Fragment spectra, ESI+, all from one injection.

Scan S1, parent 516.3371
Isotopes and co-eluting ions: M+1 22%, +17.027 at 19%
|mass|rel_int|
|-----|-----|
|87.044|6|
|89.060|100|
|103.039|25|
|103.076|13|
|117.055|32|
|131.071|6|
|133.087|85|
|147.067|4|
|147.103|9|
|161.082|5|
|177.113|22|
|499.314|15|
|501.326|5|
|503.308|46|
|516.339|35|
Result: Ion C23H50NO11+, likely [M+NH4]+ of C23H46O11; structure open. Estimated probability 0.98. RT = 2.5 min Collision energy 20.
Chance of each structure for C23H46O11 [M+NH4]+: 0.36 CCCCOCCOCCOCCOCCOCCOCCOCCOCCOCC(=O)OC; 0.13 CC(C)(C)OC(=O)CCOCCOCCOCCOCCOCCOCCOCCOCCO; 0.05 COCCOCCOCCOCCOCCOCCOCCOCCOCC(=O)OC(C)(C)C; 0.05 CCCCOCCOCCOCCOCCOCCOCCOCCOCCOCCC(=O)O; 0.41 other
Fragment ions: 516.339: C23H50NO11+ precursor; 499.314: C23H47O11+ (NH3 lost); 177.113: C8H17O4+; 161.082: C7H13O4+; 147.103: C7H15O3+; 147.067: C6H11O4+; 133.087: C6H13O3+; 131.071: C6H11O3+; 117.055: C5H9O3+; 103.076: C5H11O2+; 103.039: C4H7O3+; 89.060: C4H9O2+; 87.044: C4H7O2+

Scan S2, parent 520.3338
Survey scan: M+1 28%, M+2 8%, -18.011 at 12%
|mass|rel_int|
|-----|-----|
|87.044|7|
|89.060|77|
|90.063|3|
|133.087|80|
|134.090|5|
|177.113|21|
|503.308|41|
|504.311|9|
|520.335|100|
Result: C22H46O12, seen as [M+NH4]+. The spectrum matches undecaethylene glycol, OCCOCCOCCOCCOCCOCCOCCOCCOCCOCCOCCO (MSI level 2). RT = 2.5 min Collision energy 20.
Fragment ions: 520.335: C22H50NO12+ precursor; 503.308: C22H47O12+ (NH3 lost); 177.113: C8H17O4+ (*CCOCCOCCOCCO); 133.087: C6H13O3+ (*CCOCCOCCO); 89.060: C4H9O2+ (*CCOCCO); 87.044: C4H7O2+

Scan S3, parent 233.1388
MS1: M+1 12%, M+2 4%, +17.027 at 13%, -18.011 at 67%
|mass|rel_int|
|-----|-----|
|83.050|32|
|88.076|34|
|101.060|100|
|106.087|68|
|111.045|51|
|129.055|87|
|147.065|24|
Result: Ion C11H21O5+, likely [M+H]+ of C11H20O5; structure open. Estimated probability 0.94. RT = 2.5 min Collision energy 20.
Chance of each structure for C11H20O5 [M+H]+: 0.28 neopentyl glycol adipate, CC(C)(CO)COC(=O)CCCCC(=O)O; 0.03 6-(5-hydroxypentoxy)-6-oxohexanoic acid, O=C(O)CCCCC(=O)OCCCCCO; 0.69 other
Fragment ions: 147.065: C6H11O4+ (C5H10O lost); 129.055: C6H9O3+ (C5H12O2 lost); 111.045: C6H7O2+ (C5H14O3 lost); 101.060: C5H9O2+ (C6H12O3 lost); 83.050: C5H7O+ (C6H14O4 lost)

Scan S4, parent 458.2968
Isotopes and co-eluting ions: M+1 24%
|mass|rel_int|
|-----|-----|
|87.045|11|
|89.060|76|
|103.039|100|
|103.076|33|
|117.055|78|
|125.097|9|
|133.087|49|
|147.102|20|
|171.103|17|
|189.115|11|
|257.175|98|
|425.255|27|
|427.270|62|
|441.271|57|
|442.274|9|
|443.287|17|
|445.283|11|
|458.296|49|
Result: Ion C20H44NO10+, likely [M+NH4]+ of C20H40O10; structure open. Estimated probability 0.97. RT = 2.5 min Collision energy 20.
Chance of each structure for C20H40O10 [M+NH4]+: 0.16 COC(=O)COCCOCCOCCOCCOCCOCCOCCOC(C)C; 0.12 CC(C)(C)OC(=O)COCCOCCOCCOCCOCCOCCOCCO; 0.72 other
Fragment ions: 458.296: C20H44NO10+ precursor; 441.271: C20H41O10+ (NH3 lost); 171.103: C9H15O3+; 147.102: C7H15O3+; 133.087: C6H13O3+; 125.097: C8H13O+; 117.055: C5H9O3+; 103.076: C5H11O2+; 103.039: C4H7O3+; 89.060: C4H9O2+; 87.045: C4H7O2+

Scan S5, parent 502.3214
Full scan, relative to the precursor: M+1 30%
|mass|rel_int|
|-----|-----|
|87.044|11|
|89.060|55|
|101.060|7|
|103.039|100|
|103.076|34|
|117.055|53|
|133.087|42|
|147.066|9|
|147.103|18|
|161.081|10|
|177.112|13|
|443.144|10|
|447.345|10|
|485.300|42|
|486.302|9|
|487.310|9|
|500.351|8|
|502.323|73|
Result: Ion C22H48NO11+, likely [M+NH4]+ of C22H44O11; structure open. Class: Carboxylic acids and derivatives. Estimated probability 0.99. RT = 2.5 min Collision energy 20.
Chance of each structure for C22H44O11 [M+NH4]+: 0.27 COC(=O)COCCOCCOCCOCCOCCOCCOCCOCCOC(C)C; 0.11 CC(C)(C)OC(=O)COCCOCCOCCOCCOCCOCCOCCOCCO; 0.06 COCCOCCOCCOCCOCCOCCOCCOCCOCC(=O)OC(C)C (in silico); 0.56 other
Fragment ions: 502.323: C22H48NO11+ precursor; 485.300: C22H45O11+ (NH3 lost); 177.112: C8H17O4+; 161.081: C7H13O4+; 147.103: C7H15O3+; 147.066: C6H11O4+; 133.087: C6H13O3+; 117.055: C5H9O3+; 103.076: C5H11O2+; 103.039: C4H7O3+; 101.060: C5H9O2+; 89.060: C4H9O2+; 87.044: C4H7O2+

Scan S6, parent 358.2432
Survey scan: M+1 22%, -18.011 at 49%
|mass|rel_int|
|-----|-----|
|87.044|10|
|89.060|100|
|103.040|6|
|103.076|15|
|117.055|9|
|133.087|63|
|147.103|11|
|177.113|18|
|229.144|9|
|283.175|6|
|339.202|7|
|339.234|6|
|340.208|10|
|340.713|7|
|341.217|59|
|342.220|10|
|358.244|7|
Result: Ion C15H36NO8+, likely [M+NH4]+ of C15H32O8; structure open. Estimated probability 0.96. RT = 2.5 min Collision energy 20.
Chance of each structure for C15H32O8 [M+NH4]+: 0.30 COCCOCCOCCOCCOCCOCCOCCO; 0.19 OCCCOCCOCCOCCOCCOCCOCCO; 0.17 CC(O)COCCOCCOCCOCCOCCOCCO; 0.03 CC(CO)OCCOCCOCCOCCOCCOCCO (in silico); 0.31 other
Fragment ions: 358.244: C15H36NO8+ precursor; 341.217: C15H33O8+ (NH3 lost); 283.175: C12H27O7+ (C3H9NO lost); 229.144: C12H21O4+ (C3H15NO4 lost); 177.113: C8H17O4+ (C7H19NO4 lost); 147.103: C7H15O3+; 133.087: C6H13O3+; 117.055: C5H9O3+; 103.076: C5H11O2+; 103.040: C4H7O3+; 89.060: C4H9O2+; 87.044: C4H7O2+

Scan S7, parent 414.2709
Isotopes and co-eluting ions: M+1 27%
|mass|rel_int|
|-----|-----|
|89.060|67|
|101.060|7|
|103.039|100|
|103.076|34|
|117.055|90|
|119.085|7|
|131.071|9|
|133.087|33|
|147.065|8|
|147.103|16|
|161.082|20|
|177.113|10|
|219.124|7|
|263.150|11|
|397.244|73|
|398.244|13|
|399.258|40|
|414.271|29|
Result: Ion C18H40NO9+, likely [M+NH4]+ of C18H36O9; structure open. Estimated probability 0.99. RT = 2.5 min Collision energy 20.
Chance of each structure for C18H36O9 [M+NH4]+: 0.38 COC(=O)COCCOCCOCCOCCOCCOCCOC(C)C; 0.06 CC(C)(C)OC(=O)COCCOCCOCCOCCOCCOCCO; 0.56 other
Fragment ions: 414.271: C18H40NO9+ precursor; 397.244: C18H37O9+ (NH3 lost); 219.124: C10H19O5+ (C8H21NO4 lost); 177.113: C8H17O4+; 161.082: C7H13O4+; 147.103: C7H15O3+; 147.065: C6H11O4+; 133.087: C6H13O3+; 131.071: C6H11O3+; 119.085: C9H11+; 117.055: C5H9O3+; 103.076: C5H11O2+; 103.039: C4H7O3+; 101.060: C5H9O2+; 89.060: C4H9O2+

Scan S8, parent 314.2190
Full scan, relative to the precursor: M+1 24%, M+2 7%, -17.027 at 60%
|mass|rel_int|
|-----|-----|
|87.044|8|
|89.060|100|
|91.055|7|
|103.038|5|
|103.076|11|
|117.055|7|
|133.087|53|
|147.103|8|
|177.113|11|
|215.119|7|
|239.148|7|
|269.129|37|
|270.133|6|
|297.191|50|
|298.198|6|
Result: Ion C13H32NO7+, likely [M+NH4]+ of C13H28O7; structure open. Class: Organooxygen compounds. Estimated probability 0.97. RT = 2.5 min Collision energy 20.
Chance of each structure for C13H28O7 [M+NH4]+: 0.30 OCCCOCCOCCOCCOCCOCCO; 0.30 hexaethylene glycol monomethyl ether, COCCOCCOCCOCCOCCOCCO; 0.06 CC(O)COCCOCCOCCOCCOCCO; 0.34 other
Fragment ions: 297.191: C13H29O7+ (NH3 lost); 239.148: C10H23O6+ (C3H9NO lost); 147.103: C7H15O3+ (C6H17NO4 lost); 133.087: C6H13O3+ (C7H19NO4 lost); 117.055: C5H9O3+ (C8H23NO4 lost); 103.076: C5H11O2+; 103.038: C4H7O3+; 91.055: C7H7+; 89.060: C4H9O2+; 87.044: C4H7O2+

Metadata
Source: Homo sapiens
Acquired on: Bruker Impact II QqTOF
Study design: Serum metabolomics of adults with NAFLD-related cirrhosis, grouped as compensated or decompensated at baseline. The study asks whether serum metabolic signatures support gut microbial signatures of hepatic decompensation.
Material: serum
Clinical group: compensated NAFLD-related cirrhosis
Method: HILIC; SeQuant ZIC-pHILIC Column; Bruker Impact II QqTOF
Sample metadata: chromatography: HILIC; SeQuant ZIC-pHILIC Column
Project: Cirrhosis-related metabolomics study
